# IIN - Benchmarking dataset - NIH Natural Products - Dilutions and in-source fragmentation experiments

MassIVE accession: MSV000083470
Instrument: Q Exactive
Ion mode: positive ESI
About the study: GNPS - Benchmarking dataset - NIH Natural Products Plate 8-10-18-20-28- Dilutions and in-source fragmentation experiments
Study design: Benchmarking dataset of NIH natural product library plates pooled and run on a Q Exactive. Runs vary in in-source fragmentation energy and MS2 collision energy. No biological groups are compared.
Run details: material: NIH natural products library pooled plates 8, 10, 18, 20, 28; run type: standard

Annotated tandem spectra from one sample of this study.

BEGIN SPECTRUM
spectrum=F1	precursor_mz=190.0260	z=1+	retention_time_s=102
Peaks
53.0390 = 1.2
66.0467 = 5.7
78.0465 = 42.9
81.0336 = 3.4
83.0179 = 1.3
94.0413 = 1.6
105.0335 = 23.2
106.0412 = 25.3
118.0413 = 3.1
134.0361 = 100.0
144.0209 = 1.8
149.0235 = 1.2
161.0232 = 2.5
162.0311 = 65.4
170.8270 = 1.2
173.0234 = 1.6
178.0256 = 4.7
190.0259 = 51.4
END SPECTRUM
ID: Not annotated.

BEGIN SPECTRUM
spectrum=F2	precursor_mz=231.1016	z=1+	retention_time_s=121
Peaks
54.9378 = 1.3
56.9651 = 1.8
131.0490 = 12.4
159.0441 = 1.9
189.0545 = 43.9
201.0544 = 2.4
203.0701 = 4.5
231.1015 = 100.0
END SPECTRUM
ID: Ion formula C14H15O3+; adduct and structure open. Class: Coumarins and derivatives.
Annotated peaks: 131.0490 C9H7O+ | 159.0441 C10H7O2+ loss of C4H8O | 189.0545 C11H9O3+ loss of C3H6 | 201.0544 C12H9O3+ loss of C2H6 | 203.0701 C12H11O3+ loss of C2H4 | 231.1015 precursor

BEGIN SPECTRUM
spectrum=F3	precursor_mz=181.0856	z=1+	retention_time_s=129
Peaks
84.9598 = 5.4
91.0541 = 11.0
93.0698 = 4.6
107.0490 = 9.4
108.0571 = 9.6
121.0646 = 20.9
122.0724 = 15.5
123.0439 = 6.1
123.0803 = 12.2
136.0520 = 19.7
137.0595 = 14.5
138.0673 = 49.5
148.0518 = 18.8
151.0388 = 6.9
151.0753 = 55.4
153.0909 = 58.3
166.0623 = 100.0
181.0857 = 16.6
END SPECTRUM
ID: Ion formula C10H13O3+; adduct and structure open.
Annotated peaks: 91.0541 C7H7+ loss of C3H6O3 | 93.0698 C7H9+ loss of C3H4O3 | 107.0490 C7H7O+ loss of C3H6O2 | 121.0646 C8H9O+ loss of C2H4O2 | 122.0724 C8H10O+• | 123.0439 C7H7O2+ loss of C3H6O | 123.0803 C8H11O+ loss of C2H2O2 | 136.0520 C8H8O2+• | 137.0595 C8H9O2+ loss of C2H4O | 138.0673 C8H10O2+• | 148.0518 C9H8O2+• | 151.0388 C8H7O3+ loss of C2H6 | 151.0753 C9H11O2+ loss of CH2O | 153.0909 C9H13O2+ loss of CO | 166.0623 C9H10O3+• | 181.0857 precursor

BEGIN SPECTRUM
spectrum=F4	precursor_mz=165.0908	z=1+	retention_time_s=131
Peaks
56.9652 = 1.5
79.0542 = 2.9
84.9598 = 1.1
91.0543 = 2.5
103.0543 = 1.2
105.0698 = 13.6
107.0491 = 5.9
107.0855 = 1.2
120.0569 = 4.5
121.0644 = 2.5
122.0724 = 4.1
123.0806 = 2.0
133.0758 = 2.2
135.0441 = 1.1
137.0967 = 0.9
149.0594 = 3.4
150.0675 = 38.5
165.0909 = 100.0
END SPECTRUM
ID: Ion formula C10H13O2+; adduct and structure open.
Annotated peaks: 79.0542 C6H7+ loss of C4H6O2 | 91.0543 C7H7+ loss of C3H6O2 | 105.0698 C8H9+ loss of C2H4O2 | 107.0491 C7H7O+ loss of C3H6O | 120.0569 C8H8O+• | 121.0644 C8H9O+ loss of C2H4O | 122.0724 C8H10O+• | 123.0806 C8H11O+ loss of C2H2O | 149.0594 C9H9O2+ loss of CH4 | 150.0675 C9H10O2+• | 165.0909 precursor

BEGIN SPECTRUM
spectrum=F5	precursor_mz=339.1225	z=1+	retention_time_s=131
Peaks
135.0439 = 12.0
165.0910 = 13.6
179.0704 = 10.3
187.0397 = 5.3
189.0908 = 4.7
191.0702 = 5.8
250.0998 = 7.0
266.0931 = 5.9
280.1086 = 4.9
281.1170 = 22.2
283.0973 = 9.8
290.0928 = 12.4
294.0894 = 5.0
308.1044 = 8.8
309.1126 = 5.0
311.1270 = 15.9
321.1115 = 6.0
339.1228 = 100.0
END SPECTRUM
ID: Ion formula C20H19O5+; adduct and structure open.
Annotated peaks: 135.0439 C8H7O2+ | 165.0910 C10H13O2+ | 179.0704 C10H11O3+ | 187.0397 C11H7O3+ | 189.0908 C12H13O2+ | 191.0702 C11H11O3+ | 266.0931 C17H14O3+• | 280.1086 C18H16O3+• | 281.1170 C18H17O3+ loss of C2H2O2 | 283.0973 C17H15O4+ loss of C3H4O | 290.0928 C19H14O3+• | 294.0894 C18H14O4+• | 308.1044 C19H16O4+• | 309.1126 C19H17O4+ loss of CH2O | 311.1270 C19H19O4+ loss of CO | 321.1115 C20H17O4+ loss of H2O | 339.1228 precursor

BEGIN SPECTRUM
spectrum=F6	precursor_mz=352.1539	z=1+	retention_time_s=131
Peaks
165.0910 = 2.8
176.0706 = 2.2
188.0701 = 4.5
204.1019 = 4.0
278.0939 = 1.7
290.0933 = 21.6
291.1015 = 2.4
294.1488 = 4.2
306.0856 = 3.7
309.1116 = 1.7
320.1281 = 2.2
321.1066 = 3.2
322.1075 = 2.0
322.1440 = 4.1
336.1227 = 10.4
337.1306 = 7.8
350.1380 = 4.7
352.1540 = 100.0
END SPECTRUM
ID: Ion formula C21H22NO4+; adduct and structure open.
Structure candidates for C21H23NO5 [M+H-H2O]+, most likely first: 6% Homochelidonine, COc1ccc2c(c1OC)CN(C)C1c3cc4c(cc3CC(O)C21)OCO4 | 6% COc1cc2c(cc1OC)C(=O)CCc1cc3c(cc1CN(C)C2)OCO3 | 5% COc1ccc2c(c1OC)COC1(C2)c2cc3c(cc2CCN1C)OCO3 | 3% Allocryptopine, COc1ccc2c(c1OC)CN(C)CCc1cc3c(cc1C(=O)C2)OCO3 | 80% other
Annotated peaks: 165.0910 C10H13O2+ | 176.0706 C10H10NO2+ | 188.0701 C11H10NO2+ | 204.1019 C12H14NO2+ | 290.0933 C19H14O3+• | 291.1015 C19H15O3+ loss of C2H7NO | 294.1488 C19H20NO2+ loss of C2H2O2 | 309.1116 C19H17O4+ loss of C2H5N | 320.1281 C20H18NO3+ loss of CH4O | 322.1075 C19H16NO4+ loss of C2H6 | 322.1440 C20H20NO3+ loss of CH2O | 336.1227 C20H18NO4+ loss of CH4 | 337.1306 C20H19NO4+• | 352.1540 precursor

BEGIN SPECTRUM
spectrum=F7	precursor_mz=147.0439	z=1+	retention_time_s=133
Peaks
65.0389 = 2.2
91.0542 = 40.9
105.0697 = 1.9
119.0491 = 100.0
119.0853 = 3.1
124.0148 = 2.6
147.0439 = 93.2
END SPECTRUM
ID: Ion formula C9H7O2+; adduct and structure open.
Annotated peaks: 91.0542 C7H7+ loss of C2O2 | 119.0491 C8H7O+ loss of CO | 147.0439 precursor

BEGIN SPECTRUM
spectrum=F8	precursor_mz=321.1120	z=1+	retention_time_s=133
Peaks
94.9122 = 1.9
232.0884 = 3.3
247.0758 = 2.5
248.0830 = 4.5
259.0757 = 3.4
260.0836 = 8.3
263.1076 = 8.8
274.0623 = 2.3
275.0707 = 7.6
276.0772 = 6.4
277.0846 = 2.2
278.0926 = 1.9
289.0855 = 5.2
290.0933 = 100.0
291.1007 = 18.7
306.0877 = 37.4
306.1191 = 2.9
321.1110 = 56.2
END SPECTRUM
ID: Ion formula C20H17O4+; adduct and structure open.
Annotated peaks: 275.0707 C18H11O3+ loss of C2H6O | 289.0855 C19H13O3+ loss of CH4O | 290.0933 C19H14O3+• | 291.1007 C19H15O3+ loss of CH2O | 306.0877 C19H14O4+• | 321.1110 precursor

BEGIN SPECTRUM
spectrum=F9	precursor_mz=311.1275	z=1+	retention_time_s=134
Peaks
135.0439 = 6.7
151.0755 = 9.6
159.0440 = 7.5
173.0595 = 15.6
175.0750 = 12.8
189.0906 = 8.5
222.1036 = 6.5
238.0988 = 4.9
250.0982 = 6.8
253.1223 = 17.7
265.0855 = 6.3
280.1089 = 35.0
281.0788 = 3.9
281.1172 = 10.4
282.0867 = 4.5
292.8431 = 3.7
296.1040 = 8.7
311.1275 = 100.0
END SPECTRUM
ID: Ion formula C19H19O4+; adduct and structure open.
Annotated peaks: 135.0439 C8H7O2+ | 151.0755 C9H11O2+ | 159.0440 C10H7O2+ | 173.0595 C11H9O2+ | 175.0750 C11H11O2+ | 189.0906 C12H13O2+ | 222.1036 C16H14O+• | 238.0988 C16H14O2+• | 250.0982 C17H14O2+• | 253.1223 C17H17O2+ loss of C2H2O2 | 265.0855 C17H13O3+ loss of C2H6O | 280.1089 C18H16O3+• | 281.1172 C18H17O3+ loss of CH2O | 296.1040 C18H16O4+• | 311.1275 precursor

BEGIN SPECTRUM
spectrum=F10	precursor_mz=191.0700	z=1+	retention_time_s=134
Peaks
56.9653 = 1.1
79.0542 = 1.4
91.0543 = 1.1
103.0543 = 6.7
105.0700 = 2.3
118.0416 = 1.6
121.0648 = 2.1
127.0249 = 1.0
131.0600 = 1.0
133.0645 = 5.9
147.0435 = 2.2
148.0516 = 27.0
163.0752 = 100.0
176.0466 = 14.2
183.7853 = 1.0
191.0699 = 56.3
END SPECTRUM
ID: Ion formula C11H11O3+; adduct and structure open. Class: Cinnamic acids and derivatives.
Annotated peaks: 103.0543 C8H7+ loss of C3H4O3 | 133.0645 C9H9O+ loss of C2H2O2 | 148.0516 C9H8O2+• | 163.0752 C10H11O2+ loss of CO | 176.0466 C10H8O3+• | 191.0699 precursor

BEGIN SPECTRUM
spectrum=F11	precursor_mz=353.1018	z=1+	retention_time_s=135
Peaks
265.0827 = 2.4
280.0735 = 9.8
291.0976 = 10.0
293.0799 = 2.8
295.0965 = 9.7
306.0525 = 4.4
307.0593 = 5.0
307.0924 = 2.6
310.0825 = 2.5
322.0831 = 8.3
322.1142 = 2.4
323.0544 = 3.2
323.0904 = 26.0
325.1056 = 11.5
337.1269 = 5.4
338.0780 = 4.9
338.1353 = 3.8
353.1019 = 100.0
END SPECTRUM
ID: Ion formula C20H17O6+; adduct and structure open.
Annotated peaks: 280.0735 C17H12O4+• | 293.0799 C18H13O4+ loss of C2H4O2 | 295.0965 C18H15O4+ loss of C2H2O2 | 306.0525 C18H10O5+• | 307.0593 C18H11O5+ loss of C2H6O | 322.0831 C19H14O5+• | 323.0544 C18H11O6+ loss of C2H6 | 323.0904 C19H15O5+ loss of CH2O | 325.1056 C19H17O5+ loss of CO | 338.0780 C19H14O6+• | 353.1019 precursor

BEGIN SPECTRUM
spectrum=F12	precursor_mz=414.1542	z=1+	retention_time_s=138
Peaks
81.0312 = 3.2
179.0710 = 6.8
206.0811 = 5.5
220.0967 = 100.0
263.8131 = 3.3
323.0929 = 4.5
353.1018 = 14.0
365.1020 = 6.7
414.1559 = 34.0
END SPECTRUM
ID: Putatively Noscapine (C22H23NO7, [M+H]+): COc1ccc2c(c1OC)C(=O)OC2C1c2c(cc3c(c2OC)OCO3)CCN1C. Belongs to Alkaloids and derivatives / Phthalide isoquinolines.
Annotated peaks: 179.0710 C10H11O3+ | 206.0811 C11H12NO3+ | 220.0967 C12H14NO3+ | 353.1018 C20H17O6+ loss of C2H7NO | 365.1020 C21H17O6+ loss of CH7NO | 414.1559 precursor
